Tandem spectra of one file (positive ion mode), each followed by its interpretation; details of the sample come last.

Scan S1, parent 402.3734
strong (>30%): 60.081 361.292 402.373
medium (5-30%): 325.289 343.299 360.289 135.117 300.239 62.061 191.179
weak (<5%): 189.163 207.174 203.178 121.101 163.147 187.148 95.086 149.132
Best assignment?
No confident match or formula. It comes off at 368 s.

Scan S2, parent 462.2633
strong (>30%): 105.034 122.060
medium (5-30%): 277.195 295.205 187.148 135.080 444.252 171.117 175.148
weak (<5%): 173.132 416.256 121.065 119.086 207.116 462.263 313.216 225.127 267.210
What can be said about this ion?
Composition C29H36NO4+; not identified further. Confidence 0.99. It comes off at 366 s.
Assigned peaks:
- 105.034: C7H5O+
- 122.060: C7H8NO+
- 135.080: C9H11O+
- 171.117: C13H15+
- 173.132: C13H17+
- 175.148: C13H19+
- 187.148: C14H19+
- 277.195: C21H25+
- 295.205: C21H27O+
- 444.252: C29H34NO3+ loss of H2O
- 462.263: C29H36NO4+ (precursor)

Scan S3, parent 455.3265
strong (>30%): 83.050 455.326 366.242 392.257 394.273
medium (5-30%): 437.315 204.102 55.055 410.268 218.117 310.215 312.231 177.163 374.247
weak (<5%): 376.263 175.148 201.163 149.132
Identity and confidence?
Ion C28H43N2O3+, likely [M+H]+ of C28H42N2O3; structure open. Class: Steroids and steroid derivatives. Confidence 0.82. It comes off at 362 s.
Assigned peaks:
- 55.055: C4H7+
- 83.050: C5H7O+
- 177.163: C13H21+
- 204.102: C12H14NO2+
- 218.117: C13H16NO2+
- 366.242: C24H32NO2+ loss of C4H11NO
- 374.247: C26H32NO+ loss of C2H11NO2
- 392.257: C26H34NO2+ loss of C2H9NO
- 394.273: C26H36NO2+ loss of C2H7NO
- 410.268: C26H36NO3+ loss of C2H7N
- 437.315: C28H41N2O2+ loss of H2O
- 455.326: C28H43N2O3+ (precursor)

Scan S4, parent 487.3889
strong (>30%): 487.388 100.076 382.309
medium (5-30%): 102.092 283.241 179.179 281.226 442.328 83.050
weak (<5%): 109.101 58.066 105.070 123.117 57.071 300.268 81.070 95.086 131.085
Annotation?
Ion C30H51N2O3+, likely [M+H]+ of C30H50N2O3; structure open. Class: Steroids and steroid derivatives. Confidence 0.94. It comes off at 361 s.
Assigned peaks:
- 57.071: C4H9+
- 58.066: C3H8N+
- 81.070: C6H9+
- 83.050: C5H7O+
- 95.086: C7H11+
- 100.076: C5H10NO+
- 102.092: C5H12NO+
- 105.070: C8H9+
- 109.101: C8H13+
- 123.117: C9H15+
- 131.085: C10H11+
- 179.179: C13H23+
- 281.226: C21H29+
- 283.241: C21H31+
- 300.268: C21H34N+
- 382.309: C26H40NO+
- 487.388: C30H51N2O3+ (precursor)

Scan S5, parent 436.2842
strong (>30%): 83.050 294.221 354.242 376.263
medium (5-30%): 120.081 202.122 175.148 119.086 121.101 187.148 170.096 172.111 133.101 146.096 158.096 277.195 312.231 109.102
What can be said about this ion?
Composition C28H38NO3+; not identified further. Confidence 0.99. It comes off at 368 s.
Assigned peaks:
- 83.050: C5H7O+
- 109.102: C8H13+
- 119.086: C9H11+
- 120.081: C8H10N+
- 121.101: C9H13+
- 133.101: C10H13+
- 146.096: C10H12N+
- 158.096: C11H12N+
- 170.096: C12H12N+
- 172.111: C12H14N+
- 175.148: C13H19+
- 187.148: C14H19+
- 202.122: C13H16NO+
- 277.195: C21H25+
- 294.221: C21H28N+
- 312.231: C21H30NO+
- 354.242: C23H32NO2+ loss of C5H6O
- 376.263: C26H34NO+ loss of C2H4O2

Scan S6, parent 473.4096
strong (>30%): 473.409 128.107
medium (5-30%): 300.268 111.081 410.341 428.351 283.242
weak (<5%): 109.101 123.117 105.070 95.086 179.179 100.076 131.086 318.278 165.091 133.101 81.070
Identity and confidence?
Ion C30H53N2O2+, likely [M+H]+ of C30H52N2O2; structure open. Class: Steroids and steroid derivatives. Confidence 0.97. It comes off at 364 s.
Assigned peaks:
- 111.081: C7H11O+
- 128.107: C7H14NO+
- 283.242: C21H31+
- 300.268: C21H34N+
- 410.341: C28H44NO+ loss of C2H9NO
- 428.351: C28H46NO2+ loss of C2H7N
- 473.409: C30H53N2O2+ (precursor)
Structure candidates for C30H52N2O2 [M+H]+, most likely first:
- CC(=CC(=O)NC1CCC2(C)C(CCC3C2CCC2(C)C3CCC2C(C)N(C)C)C1O)C(C)C (in silico): 0.10
- other: 0.90

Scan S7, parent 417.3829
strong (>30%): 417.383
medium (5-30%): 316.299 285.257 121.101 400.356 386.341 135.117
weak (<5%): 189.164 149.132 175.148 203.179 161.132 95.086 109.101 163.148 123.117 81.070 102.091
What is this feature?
Composition C27H49N2O+; not identified further. Class: Steroids and steroid derivatives. Confidence 0.99. It comes off at 369 s.
Assigned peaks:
- 81.070: C6H9+
- 95.086: C7H11+
- 102.091: C5H12NO+
- 109.101: C8H13+
- 121.101: C9H13+
- 123.117: C9H15+
- 135.117: C10H15+
- 149.132: C11H17+
- 161.132: C12H17+
- 163.148: C12H19+
- 175.148: C13H19+
- 189.164: C14H21+
- 203.179: C15H23+
- 285.257: C21H33+
- 316.299: C22H38N+
- 386.341: C26H44NO+ loss of CH5N
- 417.383: C27H49N2O+ (precursor)

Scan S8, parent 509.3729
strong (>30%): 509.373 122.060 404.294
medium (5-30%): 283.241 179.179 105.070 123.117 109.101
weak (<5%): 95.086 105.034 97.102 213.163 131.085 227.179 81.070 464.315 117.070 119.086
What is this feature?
Ion C32H49N2O3+, likely [M+H]+ of C32H48N2O3; structure open. Confidence 0.96. It comes off at 369 s.
Assigned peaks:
- 81.070: C6H9+
- 95.086: C7H11+
- 97.102: C7H13+
- 105.034: C7H5O+
- 105.070: C8H9+
- 109.101: C8H13+
- 117.070: C9H9+
- 119.086: C9H11+
- 122.060: C7H8NO+
- 123.117: C9H15+
- 131.085: C10H11+
- 179.179: C13H23+
- 213.163: C16H21+
- 227.179: C17H23+
- 283.241: C21H31+
- 404.294: C28H38NO+
- 464.315: C30H42NO3+ loss of C2H7N
- 509.373: C32H49N2O3+ (precursor)

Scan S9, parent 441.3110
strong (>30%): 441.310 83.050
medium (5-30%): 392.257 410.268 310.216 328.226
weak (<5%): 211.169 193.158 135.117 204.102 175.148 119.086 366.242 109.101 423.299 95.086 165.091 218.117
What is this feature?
Ion C27H41N2O3+, likely [M+H]+ of C27H40N2O3; structure open. Class: Steroids and steroid derivatives. Confidence 0.76. It comes off at 362 s.
Assigned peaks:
- 83.050: C5H7O+
- 109.101: C8H13+
- 119.086: C9H11+
- 135.117: C10H15+
- 175.148: C13H19+
- 193.158: C13H21O+
- 204.102: C12H14NO2+
- 211.169: C13H23O2+
- 310.216: C21H28NO+
- 328.226: C21H30NO2+
- 366.242: C24H32NO2+ loss of C3H9NO
- 392.257: C26H34NO2+ loss of CH7NO
- 410.268: C26H36NO3+ loss of CH5N
- 423.299: C27H39N2O2+ loss of H2O
- 441.310: C27H41N2O3+ (precursor)

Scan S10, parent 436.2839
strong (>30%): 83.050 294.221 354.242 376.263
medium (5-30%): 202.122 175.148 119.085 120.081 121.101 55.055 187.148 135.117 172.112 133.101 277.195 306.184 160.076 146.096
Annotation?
Composition C28H38NO3+; not identified further. Confidence 0.99. It comes off at 369 s.
Assigned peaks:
- 55.055: C4H7+
- 83.050: C5H7O+
- 119.085: C9H11+
- 120.081: C8H10N+
- 121.101: C9H13+
- 133.101: C10H13+
- 135.117: C10H15+
- 146.096: C10H12N+
- 160.076: C10H10NO+
- 172.112: C12H14N+
- 175.148: C13H19+
- 187.148: C14H19+
- 202.122: C13H16NO+
- 277.195: C21H25+
- 294.221: C21H28N+
- 306.184: C21H24NO+
- 354.242: C23H32NO2+ loss of C5H6O
- 376.263: C26H34NO+ loss of C2H4O2

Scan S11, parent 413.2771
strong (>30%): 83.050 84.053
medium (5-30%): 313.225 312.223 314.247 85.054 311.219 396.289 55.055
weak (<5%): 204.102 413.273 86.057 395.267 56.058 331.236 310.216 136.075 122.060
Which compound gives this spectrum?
Unassigned. It comes off at 368 s.

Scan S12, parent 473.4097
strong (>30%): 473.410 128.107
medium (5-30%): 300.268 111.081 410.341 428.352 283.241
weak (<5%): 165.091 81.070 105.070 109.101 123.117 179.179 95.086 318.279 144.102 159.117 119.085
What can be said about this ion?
Ion C30H53N2O2+, likely [M+H]+ of C30H52N2O2; structure open. Class: Steroids and steroid derivatives. Confidence 0.96. It comes off at 365 s.
Assigned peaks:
- 111.081: C7H11O+
- 128.107: C7H14NO+
- 165.091: C10H13O2+
- 283.241: C21H31+
- 300.268: C21H34N+
- 410.341: C28H44NO+ loss of C2H9NO
- 428.352: C28H46NO2+ loss of C2H7N
- 473.410: C30H53N2O2+ (precursor)
Structure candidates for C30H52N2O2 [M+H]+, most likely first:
- CC(=CC(=O)NC1CCC2(C)C(CCC3C2CCC2(C)C3CCC2C(C)N(C)C)C1O)C(C)C (in silico): 0.10
- other: 0.90

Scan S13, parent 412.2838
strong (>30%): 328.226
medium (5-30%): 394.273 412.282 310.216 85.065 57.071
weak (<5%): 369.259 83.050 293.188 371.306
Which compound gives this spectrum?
Ion formula probably C26H38NO3+. Confidence 0.90. It comes off at 366 s.
Assigned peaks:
- 57.071: C4H9+
- 85.065: C5H9O+
- 310.216: C21H28NO+
- 328.226: C21H30NO2+ loss of C5H8O
- 394.273: C26H36NO2+ loss of H2O
- 412.282: C26H38NO3+ (precursor)

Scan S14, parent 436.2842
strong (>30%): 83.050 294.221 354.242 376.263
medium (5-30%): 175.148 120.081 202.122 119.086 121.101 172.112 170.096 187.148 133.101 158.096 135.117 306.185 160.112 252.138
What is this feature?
Composition C28H38NO3+; not identified further. Confidence 0.99. It comes off at 367 s.
Assigned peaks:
- 83.050: C5H7O+
- 119.086: C9H11+
- 120.081: C8H10N+
- 121.101: C9H13+
- 133.101: C10H13+
- 135.117: C10H15+
- 158.096: C11H12N+
- 160.112: C11H14N+
- 170.096: C12H12N+
- 172.112: C12H14N+
- 175.148: C13H19+
- 187.148: C14H19+
- 202.122: C13H16NO+
- 252.138: C17H18NO+
- 294.221: C21H28N+
- 306.185: C21H24NO+
- 354.242: C23H32NO2+ loss of C5H6O
- 376.263: C26H34NO+ loss of C2H4O2

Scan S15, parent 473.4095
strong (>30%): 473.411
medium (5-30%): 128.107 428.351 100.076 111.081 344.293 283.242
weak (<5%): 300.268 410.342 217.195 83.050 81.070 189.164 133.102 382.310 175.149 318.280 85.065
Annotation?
Ion C30H53N2O2+, likely [M+H]+ of C30H52N2O2; structure open. Class: Steroids and steroid derivatives. Confidence 0.95. It comes off at 368 s.
Assigned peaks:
- 81.070: C6H9+
- 83.050: C5H7O+
- 100.076: C5H10NO+
- 111.081: C7H11O+
- 128.107: C7H14NO+
- 133.102: C10H13+
- 189.164: C14H21+
- 217.195: C16H25+
- 283.242: C21H31+
- 300.268: C21H34N+
- 410.342: C28H44NO+ loss of C2H9NO
- 428.351: C28H46NO2+ loss of C2H7N
- 473.411: C30H53N2O2+ (precursor)
Structure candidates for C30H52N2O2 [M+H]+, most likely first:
- CC(=CC(=O)NC1CCC2(C)C(CCC3C2CCC2(C)C3CCC2C(C)N(C)C)C1O)C(C)C (in silico): 0.10
- other: 0.90

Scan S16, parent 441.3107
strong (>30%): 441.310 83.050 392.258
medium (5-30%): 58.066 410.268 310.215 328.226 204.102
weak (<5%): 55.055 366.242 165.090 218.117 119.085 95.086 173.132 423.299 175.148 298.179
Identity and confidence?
Ion C27H41N2O3+, likely [M+H]+ of C27H40N2O3; structure open. Class: Steroids and steroid derivatives. Confidence 0.76. It comes off at 364 s.
Assigned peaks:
- 55.055: C4H7+
- 58.066: C3H8N+
- 83.050: C5H7O+
- 204.102: C12H14NO2+
- 310.215: C21H28NO+
- 328.226: C21H30NO2+
- 392.258: C26H34NO2+ loss of CH7NO
- 410.268: C26H36NO3+ loss of CH5N
- 441.310: C27H41N2O3+ (precursor)

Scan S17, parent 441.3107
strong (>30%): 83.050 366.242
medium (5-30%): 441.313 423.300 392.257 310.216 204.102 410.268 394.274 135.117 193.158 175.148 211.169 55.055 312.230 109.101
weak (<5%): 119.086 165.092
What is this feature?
Ion C27H41N2O3+, likely [M+H]+ of C27H40N2O3; structure open. Class: Steroids and steroid derivatives. Confidence 0.85. It comes off at 360 s.
Assigned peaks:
- 55.055: C4H7+
- 83.050: C5H7O+
- 109.101: C8H13+
- 119.086: C9H11+
- 135.117: C10H15+
- 165.092: C10H13O2+
- 175.148: C13H19+
- 193.158: C13H21O+
- 204.102: C12H14NO2+
- 211.169: C13H23O2+
- 310.216: C21H28NO+
- 366.242: C24H32NO2+ loss of C3H9NO
- 394.274: C26H36NO2+ loss of CH5NO
- 410.268: C26H36NO3+ loss of CH5N
- 423.300: C27H39N2O2+ loss of H2O
- 441.313: C27H41N2O3+ (precursor)

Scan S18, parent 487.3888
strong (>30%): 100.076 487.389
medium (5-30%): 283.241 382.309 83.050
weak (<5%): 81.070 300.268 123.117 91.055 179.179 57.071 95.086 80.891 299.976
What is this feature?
Composition C30H51N2O3+; not identified further. Class: Steroids and steroid derivatives. Confidence 1.00. It comes off at 368 s.
Assigned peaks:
- 81.070: C6H9+
- 83.050: C5H7O+
- 100.076: C5H10NO+
- 283.241: C21H31+
- 382.309: C26H40NO+
- 487.389: C30H51N2O3+ (precursor)

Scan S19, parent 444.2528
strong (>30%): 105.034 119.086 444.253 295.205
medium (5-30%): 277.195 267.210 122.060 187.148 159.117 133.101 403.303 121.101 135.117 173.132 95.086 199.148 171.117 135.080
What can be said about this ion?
Ion C29H34NO3+; neutral C29H33NO3, RDBE 14; structure open. It comes off at 366 s.
Assigned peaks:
- 95.086: C7H11+
- 105.034: C7H5O+
- 119.086: C9H11+
- 121.101: C9H13+
- 122.060: C7H8NO+
- 133.101: C10H13+
- 135.080: C9H11O+
- 135.117: C10H15+
- 159.117: C12H15+
- 171.117: C13H15+
- 173.132: C13H17+
- 187.148: C14H19+
- 199.148: C15H19+
- 267.210: C20H27+
- 277.195: C21H25+
- 295.205: C21H27O+
- 444.253: C29H34NO3+ (precursor)

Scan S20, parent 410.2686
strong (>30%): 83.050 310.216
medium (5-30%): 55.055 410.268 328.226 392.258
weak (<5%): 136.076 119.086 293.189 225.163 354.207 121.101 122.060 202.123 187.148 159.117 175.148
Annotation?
Composition C26H36NO3+; not identified further. Confidence 0.98. It comes off at 362 s.
Assigned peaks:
- 55.055: C4H7+
- 83.050: C5H7O+
- 310.216: C21H28NO+
- 328.226: C21H30NO2+ loss of C5H6O
- 392.258: C26H34NO2+ loss of H2O
- 410.268: C26H36NO3+ (precursor)

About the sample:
Species: Sarcococca ruscifolia
MS platform: Orbitrap Fusion
This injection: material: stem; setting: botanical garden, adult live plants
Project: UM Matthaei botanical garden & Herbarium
Keywords: Plant peptides
Accession: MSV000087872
